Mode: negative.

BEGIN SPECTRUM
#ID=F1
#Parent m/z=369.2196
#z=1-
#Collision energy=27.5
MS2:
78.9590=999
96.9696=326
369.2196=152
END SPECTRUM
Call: Ion C20H34O4P-, likely [M-H]- of C20H35O4P; structure open.
Fragment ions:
  78.9590 O3P-
  96.9696 H2O4P-
  369.2196 C20H34O4P- (precursor)
Chance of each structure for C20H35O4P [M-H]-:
  CC(C)=CCCC(C)=CCCC(C)=CCCC(C)=CCOP(=O)(O)O 0.25
  C=C1CCC2C(C)(C)CCCC2(C)C1CCC(C)=CCOP(=O)(O)O (in silico) 0.03
  something else 0.72

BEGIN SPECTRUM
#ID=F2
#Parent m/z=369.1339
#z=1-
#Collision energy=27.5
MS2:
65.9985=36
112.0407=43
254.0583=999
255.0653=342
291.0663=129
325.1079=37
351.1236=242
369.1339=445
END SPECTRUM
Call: Ion C21H21O6-, likely [M-H]- of C21H22O6; structure open.
Fragment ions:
  254.0583 C15H10O4-•
  291.0663 C18H11O4- (C3H10O2 lost)
  351.1236 C21H19O5- (H2O lost)
  369.1339 C21H21O6- (precursor)

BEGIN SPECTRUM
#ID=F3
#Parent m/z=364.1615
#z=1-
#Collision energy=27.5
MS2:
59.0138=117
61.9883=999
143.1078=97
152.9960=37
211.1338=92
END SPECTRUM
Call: Formula only (level 4): ion C15H26NO9-; adduct uncertain.
Fragment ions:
  59.0138 C2H3O2-
  143.1078 C8H15O2-
  211.1338 C12H19O3-

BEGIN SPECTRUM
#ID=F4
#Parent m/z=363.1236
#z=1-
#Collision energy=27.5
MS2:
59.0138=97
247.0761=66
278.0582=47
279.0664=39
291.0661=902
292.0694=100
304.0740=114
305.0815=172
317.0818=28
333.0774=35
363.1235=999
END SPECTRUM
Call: Ion C22H19O5-, likely [M-H]- of C22H20O5; structure open.
Fragment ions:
  59.0138 C2H3O2-
  247.0761 C17H11O2-
  279.0664 C17H11O4- (C5H8O lost)
  291.0661 C18H11O4- (C4H8O lost)
  304.0740 C19H12O4-•
  305.0815 C19H13O4- (C3H6O lost)
  363.1235 C22H19O5- (precursor)

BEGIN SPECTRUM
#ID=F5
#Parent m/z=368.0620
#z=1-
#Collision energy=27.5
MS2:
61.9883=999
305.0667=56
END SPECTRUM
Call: Level 4: C15H14NO10-.

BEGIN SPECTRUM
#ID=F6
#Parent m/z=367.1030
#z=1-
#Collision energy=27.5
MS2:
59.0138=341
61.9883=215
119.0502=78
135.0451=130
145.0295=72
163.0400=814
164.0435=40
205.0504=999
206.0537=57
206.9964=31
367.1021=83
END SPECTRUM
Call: Composition C17H19O9-; not identified further.
Fragment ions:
  59.0138 C2H3O2-
  119.0502 C8H7O-
  135.0451 C8H7O2-
  145.0295 C9H5O2-
  163.0400 C9H7O3-
  205.0504 C11H9O4-
  367.1021 C17H19O9- (precursor)

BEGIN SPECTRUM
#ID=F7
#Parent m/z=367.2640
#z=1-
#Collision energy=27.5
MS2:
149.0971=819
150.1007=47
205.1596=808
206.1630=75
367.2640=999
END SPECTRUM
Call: Ion C25H35O2-, likely [M-H]- of C25H36O2; structure open. Class: Benzene and substituted derivatives.
Fragment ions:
  149.0971 C10H13O-
  205.1596 C14H21O-
  367.2640 C25H35O2- (precursor)
Chance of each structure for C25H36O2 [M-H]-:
  CC(C)(C)CC(C)(C)c1ccc(O)c(Cc2cc(C(C)(C)C)ccc2O)c1 (in silico) 0.18
  CC(C)(C)c1cc(Cc2cccc(C(C)(C)C)c2O)c(O)c(C(C)(C)C)c1 0.04
  CC(C)(C)c1ccc(O)c(Cc2cc(C(C)(C)C)cc(C(C)(C)C)c2O)c1 (in silico) 0.03
  something else 0.75

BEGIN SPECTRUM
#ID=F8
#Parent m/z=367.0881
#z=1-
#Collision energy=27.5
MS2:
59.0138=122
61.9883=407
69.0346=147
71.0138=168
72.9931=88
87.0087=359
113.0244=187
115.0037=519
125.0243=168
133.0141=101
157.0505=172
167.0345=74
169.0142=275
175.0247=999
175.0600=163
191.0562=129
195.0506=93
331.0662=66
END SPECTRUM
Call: Composition C13H19O12-; not identified further.
Fragment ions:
  59.0138 C2H3O2-
  69.0346 C4H5O-
  71.0138 C3H3O2-
  72.9931 C2HO3-
  87.0087 C3H3O3-
  113.0244 C5H5O3-
  115.0037 C4H3O4-
  125.0243 C6H5O3-
  133.0141 C4H5O5-
  157.0505 C7H9O4-
  167.0345 C8H7O4-
  169.0142 C7H5O5-
  175.0247 C6H7O6-
  191.0562 C7H11O6-
  195.0506 C6H11O7-

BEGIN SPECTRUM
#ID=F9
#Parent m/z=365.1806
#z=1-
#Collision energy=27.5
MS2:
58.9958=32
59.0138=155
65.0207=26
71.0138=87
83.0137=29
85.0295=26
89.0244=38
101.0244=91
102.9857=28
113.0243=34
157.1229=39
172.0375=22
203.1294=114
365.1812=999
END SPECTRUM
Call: Ion C16H29O9-, likely [M-H]- of C16H30O9; structure open.
Fragment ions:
  59.0138 C2H3O2-
  71.0138 C3H3O2-
  83.0137 C4H3O2-
  85.0295 C4H5O2-
  89.0244 C3H5O3-
  101.0244 C4H5O3-
  113.0243 C5H5O3-
  157.1229 C9H17O2-
  172.0375 C7H8O5-•
  203.1294 C10H19O4-
  365.1812 C16H29O9- (precursor)

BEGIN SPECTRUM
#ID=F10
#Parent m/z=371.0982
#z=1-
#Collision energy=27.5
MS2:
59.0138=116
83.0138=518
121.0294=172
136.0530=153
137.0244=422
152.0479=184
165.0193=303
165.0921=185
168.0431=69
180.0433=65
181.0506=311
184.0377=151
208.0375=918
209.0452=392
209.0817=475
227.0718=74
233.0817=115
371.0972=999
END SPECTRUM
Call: Ion C16H19O10-, likely [M-H]- of C16H20O10; structure open.
Fragment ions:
  59.0138 C2H3O2-
  83.0138 C4H3O2-
  121.0294 C7H5O2-
  136.0530 C8H8O2-•
  137.0244 C7H5O3-
  152.0479 C8H8O3-•
  165.0193 C8H5O4-
  165.0921 C10H13O2-
  181.0506 C9H9O4-
  184.0377 C8H8O5-•
  208.0375 C10H8O5-•
  209.0452 C10H9O5-
  209.0817 C11H13O4-
  227.0718 C14H11O3-
  233.0817 C13H13O4-
  371.0972 C16H19O10- (precursor)

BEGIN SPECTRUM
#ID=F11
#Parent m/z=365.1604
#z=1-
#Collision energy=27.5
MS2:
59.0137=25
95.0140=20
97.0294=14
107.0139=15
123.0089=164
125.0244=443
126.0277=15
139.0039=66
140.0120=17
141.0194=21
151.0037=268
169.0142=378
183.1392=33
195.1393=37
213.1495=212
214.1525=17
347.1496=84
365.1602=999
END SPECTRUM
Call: Composition C19H25O7-; not identified further. Class: Benzene and substituted derivatives.
Fragment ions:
  59.0137 C2H3O2-
  95.0140 C5H3O2-
  125.0244 C6H5O3-
  141.0194 C6H5O4-
  169.0142 C7H5O5-
  183.1392 C11H19O2-
  195.1393 C12H19O2-
  213.1495 C12H21O3-
  347.1496 C19H23O6- (H2O lost)
  365.1602 C19H25O7- (precursor)

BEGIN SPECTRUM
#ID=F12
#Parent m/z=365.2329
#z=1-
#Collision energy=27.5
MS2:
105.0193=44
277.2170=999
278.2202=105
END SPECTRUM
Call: Ion C21H33O5-, likely [M-H]- of C21H34O5; structure open.
Fragment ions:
  105.0193 C3H5O4-
  277.2170 C18H29O2- (C3H4O3 lost)

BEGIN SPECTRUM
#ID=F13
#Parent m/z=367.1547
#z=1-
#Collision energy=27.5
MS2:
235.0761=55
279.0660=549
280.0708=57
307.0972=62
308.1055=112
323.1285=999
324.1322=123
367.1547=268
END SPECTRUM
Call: Best ion formula, uncertain: C22H23O5-.
Fragment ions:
  235.0761 C16H11O2-
  279.0660 C17H11O4- (C5H12O lost)
  307.0972 C19H15O4- (C3H8O lost)
  308.1055 C19H16O4-•
  323.1285 C20H19O4- (C2H4O lost)
  367.1547 C22H23O5- (precursor)

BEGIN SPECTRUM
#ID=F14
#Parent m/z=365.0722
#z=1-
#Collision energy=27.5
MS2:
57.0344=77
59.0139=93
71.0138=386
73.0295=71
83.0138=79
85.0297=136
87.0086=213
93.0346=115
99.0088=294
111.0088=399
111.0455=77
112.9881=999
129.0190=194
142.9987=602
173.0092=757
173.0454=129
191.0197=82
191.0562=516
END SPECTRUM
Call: Composition C13H17O12-; not identified further.
Fragment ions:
  57.0344 C3H5O-
  59.0139 C2H3O2-
  71.0138 C3H3O2-
  73.0295 C3H5O2-
  83.0138 C4H3O2-
  85.0297 C4H5O2-
  87.0086 C3H3O3-
  93.0346 C6H5O-
  99.0088 C4H3O3-
  111.0088 C5H3O3-
  111.0455 C6H7O2-
  112.9881 C4HO4-
  129.0190 C5H5O4-
  142.9987 C5H3O5-
  173.0092 C6H5O6-
  173.0454 C7H9O5-
  191.0197 C6H7O7-
  191.0562 C7H11O6-

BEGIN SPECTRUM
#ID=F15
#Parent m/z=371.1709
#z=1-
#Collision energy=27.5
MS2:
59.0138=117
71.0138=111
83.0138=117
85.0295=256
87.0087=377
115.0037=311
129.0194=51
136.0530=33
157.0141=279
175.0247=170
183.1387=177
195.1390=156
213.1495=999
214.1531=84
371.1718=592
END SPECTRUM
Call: Composition C18H27O8-; not identified further. Class: Fatty Acyls.
Fragment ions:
  59.0138 C2H3O2-
  71.0138 C3H3O2-
  83.0138 C4H3O2-
  85.0295 C4H5O2-
  87.0087 C3H3O3-
  115.0037 C4H3O4-
  129.0194 C5H5O4-
  157.0141 C6H5O5-
  175.0247 C6H7O6-
  183.1387 C11H19O2-
  195.1390 C12H19O2-
  213.1495 C12H21O3-
  371.1718 C18H27O8- (precursor)

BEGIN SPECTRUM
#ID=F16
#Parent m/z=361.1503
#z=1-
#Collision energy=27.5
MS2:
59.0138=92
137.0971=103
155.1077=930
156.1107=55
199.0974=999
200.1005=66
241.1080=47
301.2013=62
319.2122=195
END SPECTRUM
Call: Ion C16H25O9-, likely [M-H]- of C16H26O9; structure open.
Fragment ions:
  59.0138 C2H3O2-
  137.0971 C9H13O-
  155.1077 C9H15O2-
  199.0974 C10H15O4-
  241.1080 C12H17O5-
Chance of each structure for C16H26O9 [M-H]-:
  CC(=CCCC(C)CC(=O)O)C(=O)OC1OC(CO)C(O)C(O)C1O (in silico) 0.07
  CC(CC=CCC(C)C(=O)OC1OC(CO)C(O)C(O)C1O)C(=O)O (in silico) 0.03
  something else 0.90

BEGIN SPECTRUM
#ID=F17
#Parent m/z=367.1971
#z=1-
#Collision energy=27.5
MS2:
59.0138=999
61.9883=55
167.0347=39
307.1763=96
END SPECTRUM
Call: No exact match. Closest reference: 2-(hydroxymethyl)-6-(3-hydroxy-6-methylheptoxy)oxane-3,4,5-triol, CC(C)CCC(O)CCOC1OC(CO)C(O)C(O)C1O ([M+HCOO]- 353.1817), shifted by +14.0157 (+CH2). That gives C15H30O7 ([M+HCOO]-). Reads as one more CH2 (methylated form or homolog).
Fragment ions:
  59.0138 C2H3O2-
  307.1763 C14H27O7- (C2H4O2 lost)

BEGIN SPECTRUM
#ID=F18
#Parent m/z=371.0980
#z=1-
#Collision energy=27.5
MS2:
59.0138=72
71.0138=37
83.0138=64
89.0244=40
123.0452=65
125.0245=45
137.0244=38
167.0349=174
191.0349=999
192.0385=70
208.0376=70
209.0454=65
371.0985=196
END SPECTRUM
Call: Ion C16H19O10-, likely [M-H]- of C16H20O10; structure open.
Fragment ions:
  59.0138 C2H3O2-
  83.0138 C4H3O2-
  89.0244 C3H5O3-
  123.0452 C7H7O2-
  125.0245 C6H5O3-
  167.0349 C8H7O4-
  191.0349 C10H7O4-
  209.0454 C10H9O5-
  371.0985 C16H19O10- (precursor)
Chance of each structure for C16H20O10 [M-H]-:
  CC1C(=O)c2c(O)cc(O)cc2OC1OC1OC(CO)C(O)C(O)C1O 0.10
  something else 0.90

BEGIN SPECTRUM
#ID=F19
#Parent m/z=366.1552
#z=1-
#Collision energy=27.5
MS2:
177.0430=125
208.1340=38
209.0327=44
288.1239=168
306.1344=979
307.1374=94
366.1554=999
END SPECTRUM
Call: Best ion formula, uncertain: C18H24NO7-.
Fragment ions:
  177.0430 C9H7NO3-•
  288.1239 C16H18NO4- (C2H6O3 lost)
  306.1344 C16H20NO5- (C2H4O2 lost)
  366.1554 C18H24NO7- (precursor)

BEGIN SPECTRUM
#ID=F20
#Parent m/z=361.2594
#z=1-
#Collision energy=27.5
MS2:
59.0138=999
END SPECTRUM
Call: Composition C19H37O6-; not identified further.
Fragment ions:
  59.0138 C2H3O2-

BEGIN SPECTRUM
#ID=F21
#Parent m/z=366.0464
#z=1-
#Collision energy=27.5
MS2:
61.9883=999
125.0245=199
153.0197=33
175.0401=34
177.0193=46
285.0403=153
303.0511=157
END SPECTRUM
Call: Best ion formula, uncertain: C15H12NO10-.
Fragment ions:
  125.0245 C6H5O3-
  177.0193 C9H5O4-

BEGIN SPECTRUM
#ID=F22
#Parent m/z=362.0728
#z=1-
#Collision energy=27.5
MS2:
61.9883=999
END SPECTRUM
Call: The ion is best explained as C13H16NO11-.

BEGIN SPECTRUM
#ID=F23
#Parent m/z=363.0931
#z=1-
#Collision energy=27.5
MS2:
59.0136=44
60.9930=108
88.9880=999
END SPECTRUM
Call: Ion C14H19O11-, likely [M-H]- of C14H20O11; structure open.
Fragment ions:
  59.0136 C2H3O2-
  60.9930 CHO3-
  88.9880 C2HO4-

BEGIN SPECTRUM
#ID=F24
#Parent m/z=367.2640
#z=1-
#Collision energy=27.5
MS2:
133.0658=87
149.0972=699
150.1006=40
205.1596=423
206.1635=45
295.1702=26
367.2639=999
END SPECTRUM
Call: Ion C25H35O2-, likely [M-H]- of C25H36O2; structure open. Class: Benzene and substituted derivatives.
Fragment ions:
  133.0658 C9H9O-
  149.0972 C10H13O-
  205.1596 C14H21O-
  367.2639 C25H35O2- (precursor)
Chance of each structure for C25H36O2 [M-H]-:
  CC(C)(C)CC(C)(C)c1ccc(O)c(Cc2cc(C(C)(C)C)ccc2O)c1 (in silico) 0.18
  CC(C)(C)c1cc(Cc2cccc(C(C)(C)C)c2O)c(O)c(C(C)(C)C)c1 0.04
  CC(C)(C)c1ccc(O)c(Cc2cc(C(C)(C)C)cc(C(C)(C)C)c2O)c1 (in silico) 0.03
  something else 0.75

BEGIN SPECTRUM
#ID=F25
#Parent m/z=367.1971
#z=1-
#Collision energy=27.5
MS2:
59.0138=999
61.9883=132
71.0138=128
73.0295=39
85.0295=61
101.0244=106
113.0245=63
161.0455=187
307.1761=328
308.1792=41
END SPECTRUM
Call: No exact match. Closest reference: 2-(hydroxymethyl)-6-(3-hydroxy-6-methylheptoxy)oxane-3,4,5-triol, CC(C)CCC(O)CCOC1OC(CO)C(O)C(O)C1O ([M+HCOO]- 353.1817), shifted by +14.0157 (+CH2). So [M+HCOO]- of C15H30O7. Most simply one more CH2 (methylated form or homolog), position undetermined. Treat the relationship as a lead only.
Fragment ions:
  59.0138 C2H3O2-
  71.0138 C3H3O2-
  73.0295 C3H5O2-
  85.0295 C4H5O2-
  101.0244 C4H5O3-
  113.0245 C5H5O3-
  161.0455 C6H9O5-
  307.1761 C14H27O7- (C2H4O2 lost)

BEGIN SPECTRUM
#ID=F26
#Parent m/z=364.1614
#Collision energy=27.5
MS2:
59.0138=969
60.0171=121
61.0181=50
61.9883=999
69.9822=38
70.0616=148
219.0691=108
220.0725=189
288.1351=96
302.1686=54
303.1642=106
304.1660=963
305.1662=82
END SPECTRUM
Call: No confident match or formula.

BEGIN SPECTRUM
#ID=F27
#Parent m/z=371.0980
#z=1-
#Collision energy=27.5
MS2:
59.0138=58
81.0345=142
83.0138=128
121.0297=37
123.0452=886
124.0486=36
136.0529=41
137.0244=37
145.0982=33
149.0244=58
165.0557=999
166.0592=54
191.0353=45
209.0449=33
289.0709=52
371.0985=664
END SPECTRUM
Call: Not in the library, but it fragments like 2-(hydroxymethyl)-6-(3-hydroxy-5-methylphenoxy)oxane-3,4,5-triol (Cc1cc(O)cc(OC2OC(CO)C(O)C(O)C2O)c1) offset by +86.0004 = +C3H2O3. That gives C16H20O10 ([M-H]-). The formula is firmer than the structure.
Fragment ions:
  59.0138 C2H3O2-
  81.0345 C5H5O-
  83.0138 C4H3O2-
  123.0452 C7H7O2-
  165.0557 C9H9O3-
  371.0985 C16H19O10- (precursor)

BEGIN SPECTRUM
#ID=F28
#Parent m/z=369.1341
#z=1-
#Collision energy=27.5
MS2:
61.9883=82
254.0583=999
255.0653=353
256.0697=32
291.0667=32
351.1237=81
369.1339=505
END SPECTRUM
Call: Ion C21H21O6-, likely [M-H]- of C21H22O6; structure open.
Fragment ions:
  254.0583 C15H10O4-•
  351.1237 C21H19O5- (H2O lost)
  369.1339 C21H21O6- (precursor)

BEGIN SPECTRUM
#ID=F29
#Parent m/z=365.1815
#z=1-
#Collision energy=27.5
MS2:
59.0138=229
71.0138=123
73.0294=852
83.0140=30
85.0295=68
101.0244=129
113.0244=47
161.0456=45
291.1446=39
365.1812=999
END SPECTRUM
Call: Composition C16H29O9-; not identified further.
Fragment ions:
  59.0138 C2H3O2-
  71.0138 C3H3O2-
  73.0294 C3H5O2-
  85.0295 C4H5O2-
  101.0244 C4H5O3-
  113.0244 C5H5O3-
  161.0456 C6H9O5-
  291.1446 C13H23O7- (C3H6O2 lost)
  365.1812 C16H29O9- (precursor)

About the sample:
Study organism: Pleuropterus multiflorus
Instrument: Q Exactive
Data set: Reference metabolome of Pleuropterus multiflorus, several tissues, redundant spectra removed
